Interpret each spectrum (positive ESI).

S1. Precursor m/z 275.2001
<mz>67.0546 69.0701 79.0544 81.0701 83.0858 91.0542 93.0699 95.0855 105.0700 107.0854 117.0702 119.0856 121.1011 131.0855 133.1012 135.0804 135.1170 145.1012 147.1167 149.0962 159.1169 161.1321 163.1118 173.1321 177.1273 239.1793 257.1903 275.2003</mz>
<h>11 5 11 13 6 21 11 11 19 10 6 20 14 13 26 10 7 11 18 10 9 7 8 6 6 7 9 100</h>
<ion>"C5H7+" "C5H9+" "C6H7+" "C6H9+" "C6H11+" "C7H7+" "C7H9+" "C7H11+" "C8H9+" "C8H11+" "C9H9+" "C9H11+" "C9H13+" "C10H11+" "C10H13+" "C9H11O+" "C10H15+" "C11H13+" "C11H15+" "C10H13O+" "C12H15+" "C12H17+" "C11H15O+" "C13H17+" "C12H17O+ loss of C6H10O" "C18H23+ loss of 2 H2O" "C18H25O+ loss of H2O" "C18H27O2+ precursor"</ion>
Which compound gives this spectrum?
Composition C18H27O2+; not identified further. Likely class: Fatty Acyls. RT 4.3 min.

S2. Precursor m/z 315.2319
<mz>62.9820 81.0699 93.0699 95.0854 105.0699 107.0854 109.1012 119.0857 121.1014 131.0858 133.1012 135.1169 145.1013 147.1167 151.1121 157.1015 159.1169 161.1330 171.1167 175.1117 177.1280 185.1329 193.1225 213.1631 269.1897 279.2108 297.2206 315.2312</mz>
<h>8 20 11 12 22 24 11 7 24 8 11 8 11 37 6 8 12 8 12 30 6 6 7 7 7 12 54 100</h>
<ion>"" "C6H9+" "C7H9+" "C7H11+" "C8H9+" "C8H11+" "C8H13+" "C9H11+" "C9H13+" "C10H11+" "C10H13+" "C10H15+" "C11H13+" "C11H15+" "C10H15O+" "C12H13+" "C12H15+" "C12H17+" "C13H15+" "C12H15O+" "C12H17O+" "C14H17+" "C12H17O2+" "C16H21+" "C19H25O+ loss of C2H6O" "C21H27+ loss of 2 H2O" "C21H29O+ loss of H2O" "C21H31O2+ precursor"</ion>
What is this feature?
Composition C21H31O2+; not identified further. Likely class: Steroids and steroid derivatives. RT 4.0 min.

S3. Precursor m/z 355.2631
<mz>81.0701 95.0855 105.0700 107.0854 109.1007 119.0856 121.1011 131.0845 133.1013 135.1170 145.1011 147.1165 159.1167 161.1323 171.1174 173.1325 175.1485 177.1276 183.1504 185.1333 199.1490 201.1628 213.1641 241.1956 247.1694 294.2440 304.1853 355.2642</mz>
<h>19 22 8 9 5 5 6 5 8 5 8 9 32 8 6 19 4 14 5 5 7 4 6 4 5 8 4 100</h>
<ion>"C6H9+" "C7H11+" "C8H9+" "C8H11+" "C8H13+" "C9H11+" "C9H13+" "" "C10H13+" "C10H15+" "C11H13+" "C11H15+" "C12H15+" "C12H17+" "C13H15+" "C13H17+" "C13H19+" "C12H17O+" "" "C14H17+" "C15H19+" "C15H21+" "C16H21+" "C18H25+" "C16H23O2+" "" "" "C24H35O2+ precursor"</ion>
Which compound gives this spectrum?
Composition C24H35O2+; not identified further. Likely class: Steroids and steroid derivatives. RT 4.1 min.

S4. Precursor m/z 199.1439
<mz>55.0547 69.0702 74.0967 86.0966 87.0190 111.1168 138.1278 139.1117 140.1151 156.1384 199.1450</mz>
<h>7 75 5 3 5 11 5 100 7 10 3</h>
<ion>"C4H7+" "C5H9+" "C4H12N+" "" "C2H3N2O2+" "C8H15+ loss of C2H4N2O2" "C9H16N+ loss of CH3NO2" "C9H15O+ loss of CH4N2O" "" "C9H18NO+ loss of HNCO" "C10H19N2O2+ precursor"</ion>
What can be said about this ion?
Composition C10H19N2O2+; not identified further. RT 4.2 min.

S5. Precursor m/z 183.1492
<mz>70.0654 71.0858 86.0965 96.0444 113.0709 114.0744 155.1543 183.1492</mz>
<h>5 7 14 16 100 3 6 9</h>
<ion>"C4H8N+" "C5H11+" "C5H12N+ loss of C5H7NO" "C5H6NO+ loss of C5H13N" "C5H9N2O+ loss of C5H10" "" "C9H19N2+ loss of CO" "C10H19N2O+ precursor"</ion>
Which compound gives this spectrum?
Composition C10H19N2O+; not identified further. RT 3.9 min.

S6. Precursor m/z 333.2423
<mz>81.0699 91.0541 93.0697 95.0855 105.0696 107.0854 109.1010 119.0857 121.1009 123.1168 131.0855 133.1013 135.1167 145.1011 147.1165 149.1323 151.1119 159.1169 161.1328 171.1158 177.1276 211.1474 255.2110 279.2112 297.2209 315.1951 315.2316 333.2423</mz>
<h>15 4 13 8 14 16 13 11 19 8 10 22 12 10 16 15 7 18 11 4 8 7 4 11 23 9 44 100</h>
<ion>"C6H9+" "C7H7+" "C7H9+" "C7H11+" "C8H9+" "C8H11+" "C8H13+" "C9H11+" "C9H13+" "C9H15+" "C10H11+" "C10H13+" "C10H15+" "C11H13+" "C11H15+" "C11H17+" "C10H15O+" "C12H15+" "C12H17+" "C13H15+" "C12H17O+" "" "C19H27+ loss of C2H6O3" "C21H27+ loss of 3 H2O" "C21H29O+ loss of 2 H2O" "" "C21H31O2+ loss of H2O" "C21H33O3+ precursor"</ion>
Which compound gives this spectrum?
Composition C21H33O3+; not identified further. Likely class: Steroids and steroid derivatives. RT 4.0 min.

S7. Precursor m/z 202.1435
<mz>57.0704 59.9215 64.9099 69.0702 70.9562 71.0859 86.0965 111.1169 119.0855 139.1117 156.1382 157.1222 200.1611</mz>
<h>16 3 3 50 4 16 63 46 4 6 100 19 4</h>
<ion>"C4H9+" "" "" "C5H9+" "" "C5H11+" "C5H12N+" "C8H15+ loss of C2H5NO3" "C9H11+ loss of CH9NO3" "C9H15O+ loss of CH5NO2" "C9H18NO+ loss of CH2O2" "C9H17O2+ loss of CH3NO" ""</ion>
Identity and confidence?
C10H20NO3+; most likely C10H19NO3 as [M+H]+. No structure assigned. RT 4.2 min.

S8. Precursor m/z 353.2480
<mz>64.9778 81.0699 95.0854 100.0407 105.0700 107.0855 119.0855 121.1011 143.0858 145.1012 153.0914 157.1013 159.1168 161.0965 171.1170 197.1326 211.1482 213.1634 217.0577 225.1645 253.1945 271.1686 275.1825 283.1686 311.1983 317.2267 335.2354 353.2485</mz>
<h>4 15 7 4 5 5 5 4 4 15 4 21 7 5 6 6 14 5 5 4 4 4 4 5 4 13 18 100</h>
<ion>"" "C6H9+" "C7H11+" "" "C8H9+" "C8H11+" "C9H11+" "C9H13+" "C11H11+" "C11H13+" "C9H13O2+" "C12H13+" "C12H15+" "C11H13O+" "C13H15+" "C15H17+" "C16H19+" "C16H21+" "" "C17H21+" "C19H25+" "C18H23O2+ loss of C6H10" "" "C19H23O2+ loss of C5H10" "" "C24H29+ loss of 2 H2O" "C24H31O+ loss of H2O" "C24H33O2+ precursor"</ion>
Best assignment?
Best ion formula, uncertain: C24H33O2+. RT 3.9 min.

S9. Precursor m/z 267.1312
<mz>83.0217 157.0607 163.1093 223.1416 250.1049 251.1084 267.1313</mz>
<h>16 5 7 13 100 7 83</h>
<ion>"" "C6H9N2O3+" "C9H16NaO+" "C10H20N2NaO2+ loss of CO2" "C11H17NNaO4+ loss of NH3" "" "C11H20N2NaO4+ precursor"</ion>
What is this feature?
C11H20N2NaO4+; most likely C11H20N2O4 as [M+Na]+. No structure assigned. RT 4.2 min.
Structure candidates for C11H20N2O4 [M+Na]+, most likely first: 2-(carbamoylcarbamoyl)-2-ethyl-3-methylhexanoic acid, CCCC(C)C(CC)(C(=O)O)C(=O)NC(N)=O (25%) | something else (75%)

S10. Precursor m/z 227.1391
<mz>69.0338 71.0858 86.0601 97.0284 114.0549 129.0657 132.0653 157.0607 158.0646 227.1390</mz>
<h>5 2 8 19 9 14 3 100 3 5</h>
<ion>"C4H5O+" "" "C4H8NO+" "C5H5O2+" "C5H8NO2+" "C5H9N2O2+ loss of C6H10O" "" "C6H9N2O3+ loss of C5H10" "" "C11H19N2O3+ precursor"</ion>
Which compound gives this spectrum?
C11H19N2O3+; most likely C11H18N2O3 as [M+H]+. No structure assigned. Likely class: Azolidines. RT 4.0 min.
Structure candidates for C11H18N2O3 [M+H]+, most likely first: pentobarbital, CCCC(C)C1(CC)C(=O)NC(=O)NC1=O (30%) | 5-ethyl-5-pentan-3-yl-1,3-diazinane-2,4,6-trione, CCC(CC)C1(CC)C(=O)NC(=O)NC1=O (6%) | Amobarbital, CCC1(CCC(C)C)C(=O)N=C(O)NC1=O (6%) | 5-ethyl-1-pentan-2-yl-1,3-diazinane-2,4,6-trione, CCCC(C)N1C(=O)NC(=O)C(CC)C1=O (5%) | something else (53%)

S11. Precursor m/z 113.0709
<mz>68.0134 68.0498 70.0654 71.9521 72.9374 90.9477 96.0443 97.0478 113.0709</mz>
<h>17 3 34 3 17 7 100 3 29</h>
<ion>"C3H2NO+ loss of C2H7N" "" "C4H8N+ loss of HNCO" "" "" "" "C5H6NO+ loss of NH3" "" "C5H9N2O+ precursor"</ion>
Best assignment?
Composition C5H9N2O+; not identified further. RT 4.0 min.

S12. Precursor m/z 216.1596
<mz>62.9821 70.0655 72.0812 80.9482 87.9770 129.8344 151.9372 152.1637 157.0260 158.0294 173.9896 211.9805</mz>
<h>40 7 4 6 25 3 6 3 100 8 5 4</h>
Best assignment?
No annotation. RT 3.9 min.

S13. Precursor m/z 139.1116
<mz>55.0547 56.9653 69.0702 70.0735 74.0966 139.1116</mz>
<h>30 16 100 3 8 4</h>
<ion>"C4H7+ loss of C5H8O" "" "C5H9+ loss of C4H6O" "" "" "C9H15O+ precursor"</ion>
Which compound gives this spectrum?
Composition C9H15O+; not identified further. RT 4.2 min.

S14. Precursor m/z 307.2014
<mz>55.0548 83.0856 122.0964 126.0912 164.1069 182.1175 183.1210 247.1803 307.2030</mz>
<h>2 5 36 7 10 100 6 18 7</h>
<ion>"" "C6H11+" "C8H12N+" "C7H12NO+" "C10H14NO+" "C10H16NO2+" "" "C15H23N2O+ loss of C2H4O2" "C17H27N2O3+ precursor"</ion>
What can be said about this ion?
Best ion formula, uncertain: C17H27N2O3+. RT 4.1 min.

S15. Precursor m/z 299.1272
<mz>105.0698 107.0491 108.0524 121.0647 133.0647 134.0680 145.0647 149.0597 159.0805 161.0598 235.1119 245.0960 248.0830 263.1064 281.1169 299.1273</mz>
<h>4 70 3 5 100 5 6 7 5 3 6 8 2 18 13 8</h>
<ion>"C8H9+" "C7H7O+ (piece *Cc1cccc(O)c1)" "" "C8H9O+" "C9H9O+" "" "C10H9O+" "C9H9O2+" "C11H11O+" "C10H9O2+" "C17H15O+ loss of CH2O2 + H2O" "C18H13O+ loss of 3 H2O" "" "C18H15O2+ loss of 2 H2O" "C18H17O3+ loss of H2O" "C18H19O4+ precursor"</ion>
Which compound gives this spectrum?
Level 2: Enterolactone | C18H18O4 | [M+H]+ | O=C1OCC(Cc2cccc(O)c2)C1Cc1cccc(O)c1. Compound class: Lignans, neolignans and related compounds > Furanoid lignans. RT 4.2 min.

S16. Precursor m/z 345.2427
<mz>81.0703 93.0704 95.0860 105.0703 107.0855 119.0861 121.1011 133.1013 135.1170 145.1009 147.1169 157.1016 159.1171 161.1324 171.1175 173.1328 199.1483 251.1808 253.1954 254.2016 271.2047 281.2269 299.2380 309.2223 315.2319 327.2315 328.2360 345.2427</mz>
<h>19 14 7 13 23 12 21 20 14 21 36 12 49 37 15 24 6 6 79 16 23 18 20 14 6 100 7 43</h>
<ion>"C6H9+" "C7H9+" "C7H11+" "C8H9+" "C8H11+" "C9H11+" "C9H13+" "C10H13+" "C10H15+" "C11H13+" "C11H15+" "C12H13+" "C12H15+" "C12H17+" "C13H15+" "C13H17+" "C15H19+" "" "C19H25+ loss of C3H8O3" "" "C19H27O+ loss of C3H6O2" "C21H29+ loss of CH2O2 + H2O" "C21H31O+ loss of CH2O2" "C22H29O+ loss of 2 H2O" "C21H31O2+ loss of CH2O" "C22H31O2+ loss of H2O" "" "C22H33O3+ precursor"</ion>
What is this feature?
Composition C22H33O3+; not identified further. RT 4.0 min.
Structure candidates, most likely first: Dinorhyocholic acid, CC(C(=O)O)C1CCC2C3C(O)C(O)C4CC(O)CCC4(C)C3CCC12C as [M+H-2H2O]+ (17%) | CC1C(=O)OC2CC3C4CCC5CC6OC6CC5(C)C4CCC3(C)C21 as [M+H]+ (9%) | CC1C(=O)OC2CC3C4CCC5CC(O)C(O)CC5(C)C4CCC3(C)C21 as [M+H-H2O]+ (7%) | CC(C(=O)O)C1CCC2C3CC(=O)C45CC4CCC5(C)C3CCC12C as [M+H]+ (4%) | CC1C(=O)OC2CC3C4CCC5CC(=O)CCC5(C)C4CCC3(C)C21 as [M+H]+ (4%) | something else (59%)

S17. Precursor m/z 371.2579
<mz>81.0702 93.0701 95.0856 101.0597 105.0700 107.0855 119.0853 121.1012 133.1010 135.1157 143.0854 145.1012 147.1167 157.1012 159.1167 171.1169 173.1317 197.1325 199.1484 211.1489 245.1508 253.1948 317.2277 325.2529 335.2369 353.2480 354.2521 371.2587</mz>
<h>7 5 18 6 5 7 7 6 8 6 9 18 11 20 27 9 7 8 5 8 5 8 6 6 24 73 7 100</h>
<ion>"C6H9+" "C7H9+" "C7H11+" "C5H9O2+" "C8H9+" "C8H11+" "C9H11+" "C9H13+" "C10H13+" "" "C11H11+" "C11H13+" "C11H15+" "C12H13+" "C12H15+" "C13H15+" "C13H17+" "C15H17+" "C15H19+" "C16H19+" "" "C19H25+" "C24H29+ loss of 3 H2O" "C23H33O+ loss of CH2O2" "C24H31O+ loss of 2 H2O" "C24H33O2+ loss of H2O" "" "C24H35O3+ precursor"</ion>
Annotation?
Composition C24H35O3+; not identified further. Likely class: Steroids and steroid derivatives. RT 4.3 min.

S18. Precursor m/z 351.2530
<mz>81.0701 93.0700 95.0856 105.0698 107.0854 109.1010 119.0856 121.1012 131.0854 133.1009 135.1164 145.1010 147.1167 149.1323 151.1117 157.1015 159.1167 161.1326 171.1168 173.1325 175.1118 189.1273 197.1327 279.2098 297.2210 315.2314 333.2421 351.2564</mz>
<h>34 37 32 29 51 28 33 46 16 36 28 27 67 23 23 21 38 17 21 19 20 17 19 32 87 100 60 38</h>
<ion>"C6H9+" "C7H9+" "C7H11+" "C8H9+" "C8H11+" "C8H13+" "C9H11+" "C9H13+" "C10H11+" "C10H13+" "C10H15+" "C11H13+" "C11H15+" "C11H17+" "C10H15O+" "C12H13+" "C12H15+" "C12H17+" "C13H15+" "C13H17+" "C12H15O+" "C13H17O+" "" "" "C21H29O+ loss of 3 H2O" "C21H31O2+ loss of 2 H2O" "C21H33O3+ loss of H2O" "C21H35O4+ precursor"</ion>
Which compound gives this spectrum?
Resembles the [M+H-H2O]+ spectrum of aphidicolin (CC1(CO)C(O)CCC2(C)C1CCC1CC3CC12CCC3(O)CO, m/z 321.2424); the precursor differs by +CH2O. That gives C21H35O4+. The link is tentative. RT 4.0 min.

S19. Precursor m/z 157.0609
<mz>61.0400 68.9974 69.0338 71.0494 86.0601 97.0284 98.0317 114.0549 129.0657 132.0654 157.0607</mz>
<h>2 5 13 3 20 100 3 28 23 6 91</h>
<ion>"" "C3HO2+ loss of C3H8N2O" "C4H5O+ loss of C2H4N2O2" "" "C4H8NO+ loss of C2HNO2" "C5H5O2+ loss of CH4N2O" "" "C5H8NO2+ loss of HNCO" "C5H9N2O2+ loss of CO" "" "C6H9N2O3+ precursor"</ion>
Which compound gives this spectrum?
Composition C6H9N2O3+; not identified further. Likely class: Diazines. Possibly formed in the source. RT 4.0 min.

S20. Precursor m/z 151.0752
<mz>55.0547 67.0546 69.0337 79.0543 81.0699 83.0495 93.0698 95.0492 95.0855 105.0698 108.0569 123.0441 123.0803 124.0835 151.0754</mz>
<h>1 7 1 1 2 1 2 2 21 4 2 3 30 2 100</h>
<ion>"C4H7+ loss of C5H4O2" "C5H7+ loss of C4H4O2" "C4H5O+ loss of C5H6O" "C6H7+ loss of C3H4O2" "C6H9+ loss of C3H2O2" "C5H7O+ loss of C4H4O" "C7H9+ loss of C2H2O2" "C6H7O+ loss of C3H4O" "C7H11+ loss of C2O2" "C8H9+ loss of CH2O2" "" "" "C8H11O+ loss of CO" "" "C9H11O2+ precursor"</ion>
What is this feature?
Level 3: related to the [M+H]+ ion of 4-Methylcatechol, Cc1ccc(O)c(O)c1, with +C2H2 (+26.0157 Da). That gives C9H10O2 ([M+H]+). Reads as C2H2 more (two carbons and a double bond). The scaffold is a hypothesis. RT 4.3 min.

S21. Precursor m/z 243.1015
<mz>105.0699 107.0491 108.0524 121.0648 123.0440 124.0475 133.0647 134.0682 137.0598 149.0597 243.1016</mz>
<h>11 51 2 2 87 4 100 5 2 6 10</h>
<ion>"C8H9+" "C7H7O+ hydroxybenzyl" "" "C8H9O+" "C7H7O2+" "" "C9H9O+" "" "C8H9O2+" "C9H9O2+ (piece *C1COc2cc(O)ccc2C1)" "C15H15O3+ precursor"</ion>
Identity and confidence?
[M+H]+ of Equol (C15H14O3); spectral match. Oc1ccc(C2COc3cc(O)ccc3C2)cc1. Belongs to Phenylpropanoids and polyketides / Isoflavonoids. RT 4.2 min.

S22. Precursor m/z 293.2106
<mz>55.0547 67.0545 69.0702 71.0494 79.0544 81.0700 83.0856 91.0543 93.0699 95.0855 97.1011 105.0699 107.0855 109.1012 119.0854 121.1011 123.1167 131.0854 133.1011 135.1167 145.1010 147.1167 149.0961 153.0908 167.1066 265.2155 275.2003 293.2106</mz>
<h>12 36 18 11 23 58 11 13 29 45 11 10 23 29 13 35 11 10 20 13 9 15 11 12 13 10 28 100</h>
<ion>"C4H7+" "C5H7+" "C5H9+" "C4H7O+" "C6H7+" "C6H9+" "C6H11+" "C7H7+" "C7H9+" "C7H11+" "C7H13+" "C8H9+" "C8H11+" "C8H13+" "C9H11+" "C9H13+" "C9H15+" "C10H11+" "C10H13+" "C10H15+" "C11H13+" "C11H15+" "C10H13O+" "C9H13O2+" "C10H15O2+" "C17H29O2+ loss of CO" "C18H27O2+ loss of H2O" "C18H29O3+ precursor"</ion>
What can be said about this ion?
Composition C18H29O3+; not identified further. Likely class: Fatty Acyls. RT 4.3 min.

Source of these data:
Sample origin: Rattus
Mass spectrometer: Q Exactive
Preparation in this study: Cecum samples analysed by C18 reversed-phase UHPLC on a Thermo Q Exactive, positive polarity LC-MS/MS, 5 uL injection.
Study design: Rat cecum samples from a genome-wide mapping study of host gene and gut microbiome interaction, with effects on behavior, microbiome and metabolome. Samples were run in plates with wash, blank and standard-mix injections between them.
Material: cecum
Method: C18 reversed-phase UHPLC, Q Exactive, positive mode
Title: SEED - Rat Cecum
